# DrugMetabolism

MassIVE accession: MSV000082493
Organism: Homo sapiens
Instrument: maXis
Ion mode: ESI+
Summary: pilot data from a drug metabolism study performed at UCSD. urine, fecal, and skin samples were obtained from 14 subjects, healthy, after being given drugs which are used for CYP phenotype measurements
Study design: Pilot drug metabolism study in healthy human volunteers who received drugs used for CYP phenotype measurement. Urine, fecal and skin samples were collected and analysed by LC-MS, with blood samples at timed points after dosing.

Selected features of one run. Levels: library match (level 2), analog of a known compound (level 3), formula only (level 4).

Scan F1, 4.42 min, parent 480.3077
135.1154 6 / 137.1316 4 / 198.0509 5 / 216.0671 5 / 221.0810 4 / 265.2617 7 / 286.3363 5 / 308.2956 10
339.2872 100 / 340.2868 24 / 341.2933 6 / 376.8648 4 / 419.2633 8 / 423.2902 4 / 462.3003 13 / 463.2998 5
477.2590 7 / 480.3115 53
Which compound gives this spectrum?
Level 3: LPE 18:1 | C23H46NO7P | [M+H]+. Double-bond position and branching are not determined.
Assigned peaks: 137.1316: C10H17+; 221.0810: C12H13O4+; 308.2956: C20H38NO+ (loss of C3H9O6P); 339.2872: C21H39O3+ (loss of C2H8NO4P); 480.3115: C23H47NO7P+ precursor

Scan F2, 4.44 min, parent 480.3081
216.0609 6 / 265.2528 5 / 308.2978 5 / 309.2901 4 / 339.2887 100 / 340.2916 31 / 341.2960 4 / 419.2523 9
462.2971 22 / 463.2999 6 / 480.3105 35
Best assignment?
lysophosphatidylethanolamine; LPE 18:1; C23H46NO7P; [M+H]+. The chain is known only by its carbons and double bonds.
Assigned peaks: 265.2528: C18H33O+; 339.2887: C21H39O3+ (loss of C2H8NO4P); 462.2971: C23H45NO6P+ (loss of H2O); 480.3105: C23H47NO7P+ precursor

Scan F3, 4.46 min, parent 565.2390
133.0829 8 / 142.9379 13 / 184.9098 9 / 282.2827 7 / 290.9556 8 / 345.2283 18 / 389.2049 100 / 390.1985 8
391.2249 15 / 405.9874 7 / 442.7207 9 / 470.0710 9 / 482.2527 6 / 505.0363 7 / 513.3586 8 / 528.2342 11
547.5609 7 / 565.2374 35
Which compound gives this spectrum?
Unassigned.

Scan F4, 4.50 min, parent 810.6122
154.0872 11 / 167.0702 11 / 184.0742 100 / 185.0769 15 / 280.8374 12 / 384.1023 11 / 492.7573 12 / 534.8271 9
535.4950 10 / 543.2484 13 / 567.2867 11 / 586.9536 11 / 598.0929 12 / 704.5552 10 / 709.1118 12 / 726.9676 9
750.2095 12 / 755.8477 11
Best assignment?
Unassigned.

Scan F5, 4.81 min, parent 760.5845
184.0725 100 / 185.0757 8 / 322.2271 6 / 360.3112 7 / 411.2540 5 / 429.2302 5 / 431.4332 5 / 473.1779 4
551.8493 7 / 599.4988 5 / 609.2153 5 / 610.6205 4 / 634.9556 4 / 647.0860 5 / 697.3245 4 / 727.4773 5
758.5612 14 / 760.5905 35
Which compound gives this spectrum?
Fragments are those of a phosphatidylcholine. Mass fits PC 34:1, C42H82NO8P, as [M+H]+.
Assigned peaks: 184.0725: C5H15NO4P+; 360.3112: C20H42NO4+; 411.2540: C26H35O4+; 760.5905: C42H83NO8P+ precursor

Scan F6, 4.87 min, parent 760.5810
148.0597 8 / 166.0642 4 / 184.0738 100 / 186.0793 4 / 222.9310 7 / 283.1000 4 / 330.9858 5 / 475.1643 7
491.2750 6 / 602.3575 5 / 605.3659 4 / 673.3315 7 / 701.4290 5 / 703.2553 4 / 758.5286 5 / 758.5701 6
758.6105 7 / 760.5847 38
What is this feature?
Lipid: PC 34:1 (C42H82NO8P, [M+H]+). Only the total of carbons and double bonds is known.
Assigned peaks: 148.0597: C5H10NO4+; 166.0642: C12H8N+; 184.0738: C5H15NO4P+; 491.2750: C24H44O8P+; 760.5847: C42H83NO8P+ precursor

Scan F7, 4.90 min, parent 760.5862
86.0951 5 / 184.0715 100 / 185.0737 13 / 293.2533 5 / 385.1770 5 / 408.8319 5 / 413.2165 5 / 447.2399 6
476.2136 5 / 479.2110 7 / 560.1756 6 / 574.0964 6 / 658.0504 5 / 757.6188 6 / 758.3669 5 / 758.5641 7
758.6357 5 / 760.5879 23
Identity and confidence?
Fragments are those of a phosphatidylcholine. Mass fits PC 34:1, C42H82NO8P, as [M+H]+.
Assigned peaks: 385.1770: C19H30O6P+; 760.5879: C42H83NO8P+ precursor

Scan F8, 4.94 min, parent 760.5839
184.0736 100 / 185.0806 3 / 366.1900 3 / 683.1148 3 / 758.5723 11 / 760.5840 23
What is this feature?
phosphatidylcholine; PC 34:1; C42H82NO8P; [M+H]+.
Assigned peaks: 184.0736: C5H15NO4P+; 760.5840: C42H83NO8P+ precursor

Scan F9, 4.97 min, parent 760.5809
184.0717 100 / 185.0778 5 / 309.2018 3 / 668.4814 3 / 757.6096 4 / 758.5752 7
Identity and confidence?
phosphatidylcholine; PC 34:1; C42H82NO8P; [M+H]+. Sum composition; the individual chains are not resolved.

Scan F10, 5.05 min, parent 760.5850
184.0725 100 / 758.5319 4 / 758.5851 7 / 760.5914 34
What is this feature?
phosphatidylcholine; PC 34:1; C42H82NO8P; [M+H]+.
Assigned peaks: 184.0725: C5H15NO4P+

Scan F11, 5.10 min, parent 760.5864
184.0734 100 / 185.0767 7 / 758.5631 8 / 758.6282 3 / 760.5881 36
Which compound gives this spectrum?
phosphatidylcholine; PC 34:1; C42H82NO8P; [M+H]+. Only the total of carbons and double bonds is known.
Assigned peaks: 184.0734: C5H15NO4P+; 760.5881: C42H83NO8P+ precursor

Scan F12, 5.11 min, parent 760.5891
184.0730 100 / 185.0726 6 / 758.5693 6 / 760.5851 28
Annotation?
C42H83NO8P+; most likely C42H82NO8P as [M+H]+. No structure assigned. Likely class: Glycerophospholipids. (p = 0.96).
Assigned peaks: 184.0730: C5H15NO4P+; 760.5851: C42H83NO8P+ precursor

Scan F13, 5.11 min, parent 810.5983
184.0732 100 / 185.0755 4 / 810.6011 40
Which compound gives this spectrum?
Level 3: PC 38:4 | C46H84NO8P | [M+H]+. Only the total of carbons and double bonds is known.
Assigned peaks: 184.0732: C5H15NO4P+; 810.6011: C46H85NO8P+ precursor

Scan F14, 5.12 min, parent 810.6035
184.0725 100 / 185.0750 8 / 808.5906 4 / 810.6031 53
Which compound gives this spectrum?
Lipid: PC 38:4 (C46H84NO8P, [M+H]+).
Assigned peaks: 184.0725: C5H15NO4P+; 810.6031: C46H85NO8P+ precursor

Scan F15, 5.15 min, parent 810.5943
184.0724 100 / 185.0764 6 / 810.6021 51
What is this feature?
C46H85NO8P+; most likely C46H84NO8P as [M+H]+. No structure assigned. Likely class: Glycerophospholipids. (p = 0.95).
Assigned peaks: 184.0724: C5H15NO4P+; 810.6021: C46H85NO8P+ precursor

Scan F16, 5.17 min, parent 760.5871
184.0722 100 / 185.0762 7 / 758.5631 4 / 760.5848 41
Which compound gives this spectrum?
PC 34:1, C42H82NO8P, [M+H]+; phosphatidylcholine by its class-specific fragments.
Assigned peaks: 184.0722: C5H15NO4P+; 760.5848: C42H83NO8P+ precursor

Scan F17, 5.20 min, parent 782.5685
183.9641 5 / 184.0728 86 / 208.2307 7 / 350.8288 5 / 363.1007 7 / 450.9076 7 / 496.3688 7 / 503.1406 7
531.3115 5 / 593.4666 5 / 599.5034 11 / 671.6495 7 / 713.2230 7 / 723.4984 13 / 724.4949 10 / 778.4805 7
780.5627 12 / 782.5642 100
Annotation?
Composition C42H82NNaO8P+; not identified further. Likely class: Glycerophospholipids. This ion alone may not settle the call. (p = 0.98).
Assigned peaks: 183.9641: C2H3NO7P+; 599.5034: C39H67O4+ (loss of C3H15NNaO4P); 782.5642: C42H82NNaO8P+ precursor

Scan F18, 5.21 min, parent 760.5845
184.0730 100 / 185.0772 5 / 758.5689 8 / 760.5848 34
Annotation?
C42H83NO8P+; most likely C42H82NO8P as [M+H]+. No structure assigned. Likely class: Glycerophospholipids. (p = 0.96).
Assigned peaks: 184.0730: C5H15NO4P+; 760.5848: C42H83NO8P+ precursor

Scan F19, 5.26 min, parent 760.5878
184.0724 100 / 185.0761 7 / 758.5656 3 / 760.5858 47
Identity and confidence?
Level 3: PC 34:1 | C42H82NO8P | [M+H]+.
Assigned peaks: 184.0724: C5H15NO4P+; 760.5858: C42H83NO8P+ precursor

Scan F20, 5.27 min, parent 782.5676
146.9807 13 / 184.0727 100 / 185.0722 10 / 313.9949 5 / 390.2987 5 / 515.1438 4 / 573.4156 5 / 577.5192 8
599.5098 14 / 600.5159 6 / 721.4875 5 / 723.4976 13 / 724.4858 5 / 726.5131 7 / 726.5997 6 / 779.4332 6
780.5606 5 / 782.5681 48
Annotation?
Composition C42H82NNaO8P+; not identified further. Likely class: Glycerophospholipids. This ion alone may not settle the call. (p = 0.98).
Assigned peaks: 146.9807: C2H5NaO4P+; 577.5192: C37H69O4+; 724.4858: C38H72NNaO8P+ (loss of C4H10)

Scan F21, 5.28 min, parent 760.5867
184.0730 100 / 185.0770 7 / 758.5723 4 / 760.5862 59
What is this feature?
[M+H]+ of PC 34:1, C42H82NO8P (rule-based lipid annotation).
Assigned peaks: 184.0730: C5H15NO4P+; 760.5862: C42H83NO8P+ precursor

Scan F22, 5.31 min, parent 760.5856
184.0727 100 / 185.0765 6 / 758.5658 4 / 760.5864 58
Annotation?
Fragments are those of a phosphatidylcholine. Mass fits PC 34:1, C42H82NO8P, as [M+H]+.
Assigned peaks: 184.0727: C5H15NO4P+; 760.5864: C42H83NO8P+ precursor

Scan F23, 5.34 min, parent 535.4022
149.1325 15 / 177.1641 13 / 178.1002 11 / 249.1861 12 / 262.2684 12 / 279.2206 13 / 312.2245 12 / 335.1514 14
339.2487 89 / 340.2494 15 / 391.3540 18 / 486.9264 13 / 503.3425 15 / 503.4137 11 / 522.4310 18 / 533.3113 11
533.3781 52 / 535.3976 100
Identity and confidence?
Unassigned.

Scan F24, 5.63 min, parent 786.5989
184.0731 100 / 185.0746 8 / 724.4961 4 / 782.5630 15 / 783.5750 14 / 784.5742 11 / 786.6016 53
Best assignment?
Fragments are those of a phosphatidylcholine. Mass fits PC 36:2, C44H84NO8P, as [M+H]+. Sum composition; the individual chains are not resolved.
Assigned peaks: 184.0731: C5H15NO4P+; 786.6016: C44H85NO8P+ precursor

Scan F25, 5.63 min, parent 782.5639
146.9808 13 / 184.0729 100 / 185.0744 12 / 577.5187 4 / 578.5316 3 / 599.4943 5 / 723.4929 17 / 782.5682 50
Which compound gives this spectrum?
Composition C42H82NNaO8P+; not identified further. Likely class: Glycerophospholipids. (p = 0.97).
Assigned peaks: 146.9808: C2H5NaO4P+; 723.4929: C39H73NaO8P+ (loss of C3H9N); 782.5682: C42H82NNaO8P+ precursor

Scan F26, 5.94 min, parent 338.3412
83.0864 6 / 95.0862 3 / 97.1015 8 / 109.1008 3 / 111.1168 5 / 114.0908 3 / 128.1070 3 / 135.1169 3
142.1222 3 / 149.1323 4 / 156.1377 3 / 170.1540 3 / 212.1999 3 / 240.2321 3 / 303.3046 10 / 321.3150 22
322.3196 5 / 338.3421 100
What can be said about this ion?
[M+H]+ of FA 22:1 amide, C22H43NO; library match, given at the level the spectrum supports. The chain is known only by its carbons and double bonds. (fatty acid amide).
Assigned peaks: 83.0864: C6H11+; 95.0862: C7H11+; 97.1015: C7H13+; 109.1008: C8H13+; 111.1168: C8H15+; 114.0908: C6H12NO+; 128.1070: C7H14NO+; 135.1169: C10H15+; 142.1222: C8H16NO+ (loss of C14H28); 149.1323: C11H17+ (loss of C11H27NO); 156.1377: C9H18NO+ (loss of C13H26); 170.1540: C10H20NO+ (loss of C12H24); 212.1999: C13H26NO+ (loss of C9H18); 240.2321: C15H30NO+ (loss of C7H14); 303.3046: C22H39+ (loss of H2O + NH3); 321.3150: C22H41O+ (loss of NH3); 338.3421: C22H44NO+ precursor

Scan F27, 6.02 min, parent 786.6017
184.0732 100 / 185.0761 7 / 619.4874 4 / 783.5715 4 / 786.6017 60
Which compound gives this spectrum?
[M+H]+ of PC 36:2, C44H84NO8P (rule-based lipid annotation). Sum composition; the individual chains are not resolved.
Assigned peaks: 184.0732: C5H15NO4P+; 786.6017: C44H85NO8P+ precursor

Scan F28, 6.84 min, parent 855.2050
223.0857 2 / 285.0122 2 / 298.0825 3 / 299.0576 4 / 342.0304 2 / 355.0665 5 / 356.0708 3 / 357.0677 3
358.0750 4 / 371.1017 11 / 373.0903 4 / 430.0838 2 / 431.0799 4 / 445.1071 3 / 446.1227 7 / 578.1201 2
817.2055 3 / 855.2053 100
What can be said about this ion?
No confident match or formula.

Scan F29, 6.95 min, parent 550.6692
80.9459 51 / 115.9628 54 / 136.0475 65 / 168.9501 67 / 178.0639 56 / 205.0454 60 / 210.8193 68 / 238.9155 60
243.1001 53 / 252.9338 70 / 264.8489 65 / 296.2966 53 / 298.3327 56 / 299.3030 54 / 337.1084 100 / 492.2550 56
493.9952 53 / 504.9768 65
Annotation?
No confident match or formula.
